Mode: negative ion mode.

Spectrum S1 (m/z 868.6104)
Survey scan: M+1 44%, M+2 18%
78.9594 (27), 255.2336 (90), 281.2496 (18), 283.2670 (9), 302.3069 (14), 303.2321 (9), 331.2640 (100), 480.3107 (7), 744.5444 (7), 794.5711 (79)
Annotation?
phosphatidylcholine; PC 16:0_22:4; C46H84NO8P; [M+CH3COO]-. RT 16.0 min. Collision energy 40.
Peaks:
m/z 794.5711 C45H81NO8P-
m/z 480.3107 C23H47NO7P-
m/z 302.3069 C18H40NO2-
m/z 281.2496 C18H33O2-
m/z 255.2336 C16H31O2-
m/z 78.9594 O3P-

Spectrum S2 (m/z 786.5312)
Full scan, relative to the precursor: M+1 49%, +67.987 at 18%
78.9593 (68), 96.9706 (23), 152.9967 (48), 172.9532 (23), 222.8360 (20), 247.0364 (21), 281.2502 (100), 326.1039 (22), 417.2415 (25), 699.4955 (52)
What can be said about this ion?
[M-H]- of PS 18:1_18:1, C42H78NO10P (rule-based lipid annotation). Chain lengths come from the fragments; sn-positions and double-bond positions are open. RT 16.1 min. Collision energy 40.
Peaks:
m/z 417.2415 C21H38O6P-
m/z 326.1039 C18H16NO5-
m/z 281.2502 C18H33O2-
m/z 172.9532 C4NO5P-•
m/z 152.9967 C3H6O5P-
m/z 96.9706 H2O4P-
m/z 78.9593 O3P-

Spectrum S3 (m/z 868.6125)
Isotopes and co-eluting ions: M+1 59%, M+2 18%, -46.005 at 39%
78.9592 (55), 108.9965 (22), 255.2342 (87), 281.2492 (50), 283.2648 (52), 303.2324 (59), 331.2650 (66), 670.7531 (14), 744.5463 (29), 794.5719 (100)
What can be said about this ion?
phosphatidylcholine; PC 38:4; C46H84NO8P; [M+CH3COO]-. RT 16.1 min. Collision energy 40.
Peaks:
m/z 794.5719 C45H81NO8P-
m/z 331.2650 C22H35O2-
m/z 283.2648 C18H35O2-
m/z 281.2492 C18H33O2-
m/z 255.2342 C16H31O2-
m/z 78.9592 O3P-

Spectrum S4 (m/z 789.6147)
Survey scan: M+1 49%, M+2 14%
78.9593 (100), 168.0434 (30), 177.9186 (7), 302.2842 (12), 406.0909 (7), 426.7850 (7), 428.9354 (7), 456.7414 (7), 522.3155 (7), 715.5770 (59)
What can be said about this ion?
Lipid SM 36:1;O2 (C41H83N2O6P, [M+CH3COO]-); chains and positions are not fixed. RT 16.1 min. Collision energy 40.
Peaks:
m/z 715.5770 C40H80N2O6P-
m/z 168.0434 C4H11NO4P-
m/z 78.9593 O3P-

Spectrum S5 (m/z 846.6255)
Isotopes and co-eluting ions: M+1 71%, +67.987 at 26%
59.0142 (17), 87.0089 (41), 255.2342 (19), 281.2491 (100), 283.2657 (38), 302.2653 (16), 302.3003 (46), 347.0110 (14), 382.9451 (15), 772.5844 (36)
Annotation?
PC 18:0_18:1, C44H86NO8P, [M+CH3COO]-; phosphatidylcholine by its class-specific fragments. Double-bond positions are not determined. RT 16.1 min. Collision energy 40.
Peaks:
m/z 283.2657 C18H35O2-
m/z 281.2491 C18H33O2-
m/z 255.2342 C16H31O2-
m/z 87.0089 C3H3O3-
m/z 59.0142 C2H3O2-

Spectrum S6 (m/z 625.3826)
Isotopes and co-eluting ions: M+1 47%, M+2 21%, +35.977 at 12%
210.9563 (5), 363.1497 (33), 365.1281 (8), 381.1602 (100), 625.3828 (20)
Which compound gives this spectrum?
Precursor ion composition C31H61O8S2-; no structure assigned. RT 16.1 min. Collision energy 40.
Peaks:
m/z 625.3828 precursor
m/z 381.1602 C16H29O8S-
m/z 365.1281 C15H25O8S-
m/z 363.1497 C16H27O7S-
m/z 210.9563 C4H3O8S-

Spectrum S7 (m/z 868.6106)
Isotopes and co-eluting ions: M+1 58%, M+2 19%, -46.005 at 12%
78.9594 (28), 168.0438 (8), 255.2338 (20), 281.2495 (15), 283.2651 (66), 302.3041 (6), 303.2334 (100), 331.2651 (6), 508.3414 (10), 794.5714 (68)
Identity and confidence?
Level 3: PC 18:0_20:4 | C46H84NO8P | [M+CH3COO]-. RT 16.2 min. Collision energy 40.
Peaks:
m/z 794.5714 C45H81NO8P-
m/z 508.3414 C25H51NO7P-
m/z 331.2651 C22H35O2-
m/z 303.2334 C20H31O2-
m/z 283.2651 C18H35O2-
m/z 281.2495 C18H33O2-
m/z 255.2338 C16H31O2-
m/z 168.0438 C4H11NO4P-
m/z 78.9594 O3P-

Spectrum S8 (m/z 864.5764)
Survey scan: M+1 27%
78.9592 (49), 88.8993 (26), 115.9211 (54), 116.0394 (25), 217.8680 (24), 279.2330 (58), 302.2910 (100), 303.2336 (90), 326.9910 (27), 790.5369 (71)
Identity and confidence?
[M+CH3COO]- of PC 18:2_20:4, C46H80NO8P (rule-based lipid annotation). RT 16.2 min. Collision energy 40.
Peaks:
m/z 303.2336 C20H31O2-
m/z 279.2330 C18H31O2-
m/z 78.9592 O3P-

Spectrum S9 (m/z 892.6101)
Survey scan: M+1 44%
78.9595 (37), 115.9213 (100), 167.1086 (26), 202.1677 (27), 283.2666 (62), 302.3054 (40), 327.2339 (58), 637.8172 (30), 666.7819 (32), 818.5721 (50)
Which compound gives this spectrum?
PC 18:0_22:6, C48H84NO8P, [M+CH3COO]-; phosphatidylcholine by its class-specific fragments. Double-bond positions are not determined. RT 16.2 min. Collision energy 40.
Peaks:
m/z 818.5721 C47H81NO8P-
m/z 327.2339 C22H31O2-
m/z 167.1086 C10H15O2-
m/z 78.9595 O3P-

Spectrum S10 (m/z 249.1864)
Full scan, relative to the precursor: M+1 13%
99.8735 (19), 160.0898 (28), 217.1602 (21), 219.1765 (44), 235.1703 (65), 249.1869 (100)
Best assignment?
Likely formula C16H26O2 ([M-H]-, ion C16H25O2-). Class: Benzene and substituted derivatives. RT 16.2 min. Collision energy 40.
Candidates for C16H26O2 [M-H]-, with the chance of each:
2,6-ditert-butyl-4-(methoxymethyl)phenol, COCc1cc(C(C)(C)C)c(O)c(C(C)(C)C)c1, p=0.28
4-(methoxymethyl)-2,6-bis(2-methylpropyl)phenol, COCc1cc(CC(C)C)c(O)c(CC(C)C)c1, p=0.06
Cc1cc(C(C)(C)CC(C)(C)C)cc(CO)c1O, p=0.06
2,6-di(butan-2-yl)-4-(methoxymethyl)phenol, CCC(C)c1cc(COC)cc(C(C)CC)c1O, p=0.04
something else, p=0.56
Peaks:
m/z 249.1869 precursor
m/z 235.1703 C15H23O2-
m/z 219.1765 C15H23O-
m/z 217.1602 C15H21O-
m/z 160.0898 C11H12O-•

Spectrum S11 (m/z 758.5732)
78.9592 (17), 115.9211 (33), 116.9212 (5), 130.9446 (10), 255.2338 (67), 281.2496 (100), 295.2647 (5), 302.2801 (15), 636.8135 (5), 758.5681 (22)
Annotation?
Likely formula C42H82NO8P ([M-H]-, ion C42H81NO8P-). Class: Glycerophospholipids. RT 16.2 min. Collision energy 40.
Peaks:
m/z 758.5681 precursor
m/z 295.2647 C19H35O2-
m/z 281.2496 C18H33O2-
m/z 255.2338 C16H31O2-
m/z 78.9592 O3P-

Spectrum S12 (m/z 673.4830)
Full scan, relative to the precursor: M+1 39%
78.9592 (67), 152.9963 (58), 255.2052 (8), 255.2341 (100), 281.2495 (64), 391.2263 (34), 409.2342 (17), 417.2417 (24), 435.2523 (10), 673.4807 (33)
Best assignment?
Level 3: PA 16:0_18:1 | C37H71O8P | [M-H]-. Chain lengths come from the fragments; sn-positions and double-bond positions are open. RT 16.3 min. Collision energy 40.
Peaks:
m/z 673.4807 precursor
m/z 435.2523 C21H40O7P-
m/z 417.2417 C21H38O6P-
m/z 391.2263 C19H36O6P-
m/z 281.2495 C18H33O2-
m/z 255.2341 C16H31O2-
m/z 152.9963 C3H6O5P-
m/z 78.9592 O3P-

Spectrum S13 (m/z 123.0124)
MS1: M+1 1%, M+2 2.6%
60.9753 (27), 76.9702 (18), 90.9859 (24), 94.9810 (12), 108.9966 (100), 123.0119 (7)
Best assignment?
Ion formula probably C3H7O3S-. RT 16.4 min. Collision energy 40.
Peaks:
m/z 123.0119 precursor
m/z 108.9966 C2H5O3S-
m/z 94.9810 CH3O3S-
m/z 90.9859 C2H3O2S-
m/z 76.9702 CHO2S-
m/z 60.9753 CHOS-

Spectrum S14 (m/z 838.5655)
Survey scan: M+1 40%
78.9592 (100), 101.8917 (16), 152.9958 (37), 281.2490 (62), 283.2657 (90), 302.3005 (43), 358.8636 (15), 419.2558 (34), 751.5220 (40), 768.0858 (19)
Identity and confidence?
Likely formula C46H82NO10P ([M-H]-, ion C46H81NO10P-). Class: Glycerophospholipids. RT 16.4 min. Collision energy 40.
Peaks:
m/z 283.2657 C18H35O2-
m/z 281.2490 C18H33O2-
m/z 152.9958 C3H6O5P-
m/z 78.9592 O3P-

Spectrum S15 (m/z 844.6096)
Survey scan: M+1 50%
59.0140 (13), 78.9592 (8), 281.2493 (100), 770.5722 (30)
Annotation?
Level 3: PC 18:1_18:1 | C44H84NO8P | [M+CH3COO]-. RT 16.4 min. Collision energy 40.
Peaks:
m/z 770.5722 C43H81NO8P-
m/z 281.2493 C18H33O2-
m/z 78.9592 O3P-
m/z 59.0140 C2H3O2-

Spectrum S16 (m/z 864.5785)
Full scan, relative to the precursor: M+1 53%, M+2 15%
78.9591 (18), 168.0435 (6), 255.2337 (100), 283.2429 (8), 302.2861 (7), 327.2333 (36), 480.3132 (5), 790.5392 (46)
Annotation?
[M+CH3COO]- of PC 16:0_22:6, C46H80NO8P (rule-based lipid annotation). RT 16.4 min. Collision energy 40.
Peaks:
m/z 790.5392 C45H77NO8P-
m/z 480.3132 C30H42NO4-
m/z 327.2333 C22H31O2-
m/z 302.2861 C21H36N-
m/z 255.2337 C16H31O2-
m/z 168.0435 C4H11NO4P-
m/z 78.9591 O3P-

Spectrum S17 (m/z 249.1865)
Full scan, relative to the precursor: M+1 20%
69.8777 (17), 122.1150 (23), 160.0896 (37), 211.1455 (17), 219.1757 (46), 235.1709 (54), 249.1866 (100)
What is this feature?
Likely formula C16H26O2 ([M-H]-, ion C16H25O2-). Class: Benzene and substituted derivatives. RT 16.4 min. Collision energy 40.
Candidates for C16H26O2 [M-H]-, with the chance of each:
2,6-ditert-butyl-4-(methoxymethyl)phenol, COCc1cc(C(C)(C)C)c(O)c(C(C)(C)C)c1, p=0.27
4-(methoxymethyl)-2,6-bis(2-methylpropyl)phenol, COCc1cc(CC(C)C)c(O)c(CC(C)C)c1, p=0.06
Cc1cc(C(C)(C)CC(C)(C)C)cc(CO)c1O, p=0.06
2,6-di(butan-2-yl)-4-(methoxymethyl)phenol, CCC(C)c1cc(COC)cc(C(C)CC)c1O, p=0.04
something else, p=0.57
Peaks:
m/z 249.1866 precursor
m/z 235.1709 C15H23O2-
m/z 219.1757 C15H23O-
m/z 160.0896 C11H12O-•

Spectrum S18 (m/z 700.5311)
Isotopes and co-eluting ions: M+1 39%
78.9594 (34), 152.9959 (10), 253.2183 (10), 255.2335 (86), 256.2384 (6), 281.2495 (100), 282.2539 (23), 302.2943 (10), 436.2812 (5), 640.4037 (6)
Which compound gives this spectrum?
Likely formula C39H76NO7P ([M-H]-, ion C39H75NO7P-). Class: Glycerophospholipids. RT 16.4 min. Collision energy 40.
Peaks:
m/z 281.2495 C18H33O2-
m/z 255.2335 C16H31O2-
m/z 253.2183 C16H29O2-
m/z 152.9959 C3H6O5P-
m/z 78.9594 O3P-

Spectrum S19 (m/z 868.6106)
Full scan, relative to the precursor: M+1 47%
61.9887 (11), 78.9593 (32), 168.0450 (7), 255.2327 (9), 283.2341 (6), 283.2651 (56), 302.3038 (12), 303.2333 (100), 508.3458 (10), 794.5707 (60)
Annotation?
Fragments are those of a phosphatidylcholine. Mass fits PC 18:0_20:4, C46H84NO8P, as [M+CH3COO]-. RT 16.5 min. Collision energy 40.
Peaks:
m/z 794.5707 C45H81NO8P-
m/z 303.2333 C20H31O2-
m/z 283.2651 C18H35O2-
m/z 255.2327 C16H31O2-
m/z 168.0450 C11H6NO-
m/z 78.9593 O3P-

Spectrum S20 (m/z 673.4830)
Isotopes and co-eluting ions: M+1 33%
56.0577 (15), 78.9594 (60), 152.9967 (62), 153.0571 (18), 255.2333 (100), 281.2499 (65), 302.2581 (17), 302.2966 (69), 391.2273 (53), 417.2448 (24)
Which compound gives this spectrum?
Level 3: PA 16:0_18:1 | C37H71O8P | [M-H]-. Chain lengths come from the fragments; sn-positions and double-bond positions are open. RT 16.5 min. Collision energy 40.
Peaks:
m/z 391.2273 C19H36O6P-
m/z 281.2499 C18H33O2-
m/z 255.2333 C16H31O2-
m/z 153.0571 C8H9O3-
m/z 152.9967 C3H6O5P-
m/z 78.9594 O3P-

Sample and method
Species: Mus musculus
MS platform: Thermo Q Exactive HF hybrid Orbitrap
Study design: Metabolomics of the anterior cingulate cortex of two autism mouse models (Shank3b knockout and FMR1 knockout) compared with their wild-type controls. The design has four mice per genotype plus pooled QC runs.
Strain: FVB129 (wild-type control for FMR1)
Material: anterior cingulate cortex
Genotype: wild type
Sample metadata: chromatography: Reversed phase; Thermo Hypersil GOLD aQ (100 x 2.1mm,1.9um)
Dataset: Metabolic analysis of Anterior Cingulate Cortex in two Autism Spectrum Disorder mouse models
